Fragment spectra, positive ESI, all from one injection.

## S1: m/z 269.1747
strong (>30%): 71.049 [C4H7O+] 91.054 [C7H7+] 119.086 [C9H11+] 135.117 [C10H15+] 181.122 [C11H17O2+ loss of C4H8O2] 199.133 [C11H19O3+ loss of C4H6O] 269.173 [C15H25O4+ (precursor)]
medium (5-30%): 41.039 [C3H5+] 79.055 [C6H7+] 81.069 [C6H9+] 93.070 [C7H9+] 95.085 [C7H11+] 99.080 [C6H11O+] 105.070 [C8H9+] 107.086 [C8H11+] 141.090 [C8H13O2+] 233.153 [C15H21O2+ loss of 2 H2O] 251.165
Result: Composition C15H25O4+; not identified further. Elutes at 6.3 min.

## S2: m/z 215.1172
strong (>30%): 109.076 [C6H9N2+] 137.071 [C7H9N2O+ loss of C6H6]
medium (5-30%): 144.081 [C10H10N+ loss of C3H5NO] 215.118 [C13H15N2O+ (precursor)]
weak (<5%): 68.050 115.058 138.073
Result: Ion C13H15N2O+, likely [M+H]+ of C13H14N2O; structure open. Elutes at 6.2 min.
Chance of each structure for C13H14N2O [M+H]+: Butrepyrazinone, Cc1nc(Cc2ccccc2)c(=O)[nH]c1C, p=36% | 6-benzyl-3,5-dimethyl-1H-pyrazin-2-one, Cc1nc(C)c(=O)[nH]c1Cc1ccccc1, p=4% | other, p=60%

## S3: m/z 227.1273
strong (>30%): 111.080 [C7H11O+] 122.085 143.034 [C6H7O4+ loss of C6H12] 227.128 [C12H19O4+ (precursor)]
medium (5-30%): 69.070 [C5H9+] 83.086 [C6H11+] 91.056 93.070 [C7H9+] 97.028 [C5H5O2+] 97.066 107.050 [C7H7O+] 112.083 121.101 [C9H13+] 123.092 153.054 [C8H9O3+ loss of C4H10O] 159.066 171.063 209.117 [C12H17O3+ loss of H2O]
Result: Ion C12H19O4+, likely [M+H]+ of C12H18O4; structure open. Elutes at 6.2 min.

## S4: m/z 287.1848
strong (>30%): 81.070 [C6H9+] 91.055 [C7H7+] 95.086 [C7H11+] 135.117 [C10H15+] 137.132 [C10H17+] 195.138 [C12H19O2+ loss of C3H8O3] 213.148 [C12H21O3+ loss of C3H6O2] 233.153 [C15H21O2+ loss of 3 H2O] 235.169 251.164 [C15H23O3+ loss of 2 H2O] 269.174 [C15H25O4+ loss of H2O]
medium (5-30%): 79.054 [C6H7+] 93.070 [C7H9+] 105.070 [C8H9+] 107.085 [C8H11+] 133.101 [C10H13+] 185.118 [C10H17O3+] 197.117 [C11H17O3+ loss of C4H10O2]
Result: Ion C15H27O5+, likely [M+H]+ of C15H26O5; structure open. Elutes at 6.2 min.
Chance of each structure for C15H26O5 [M+H]+: CC1CCC2C(C)CCC3C(C)C(O)OC(O1)C23OO, p=9% | CC1CCC2C(C)C(O)OC3OC(C)(OO)CCC1C32, p=4% | other, p=87%

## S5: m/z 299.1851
strong (>30%): 123.117 [C9H15+] 221.153 [C14H21O2+ loss of C2H6O3] 239.164 [C14H23O3+ loss of C2H4O2]
medium (5-30%): 79.055 [C6H7+] 81.070 [C6H9+] 83.050 [C5H7O+] 91.055 [C7H7+] 93.071 [C7H9+] 105.069 [C8H9+] 119.087 127.039 [C6H7O3+] 133.102 [C10H13+] 157.087 175.147 [C13H19+] 203.142 [C14H19O+ loss of C2H8O4] 223.125 240.168 257.176 [C14H25O4+ loss of C2H2O]
Result: Ion C16H27O5+, likely [M+H]+ of C16H26O5; structure open. Elutes at 6.3 min.

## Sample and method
Organism: Streptomyces coelicolor
Instrument: ESI-qQTOF Impact II
Genotype: host without cluster
Method: positive mode LC-MS/MS
Strain: M1146
Extract: ethyl acetate crude extract
Medium: A1 medium
Study: Streptomyces sp. BRA-346 HeterologousExpression
Tags: Marine Bacteria, Heterologous Expression, Epoxyketone peptides, Proteasome inhibitors, Metabolomics, NP3_MS_Workflow
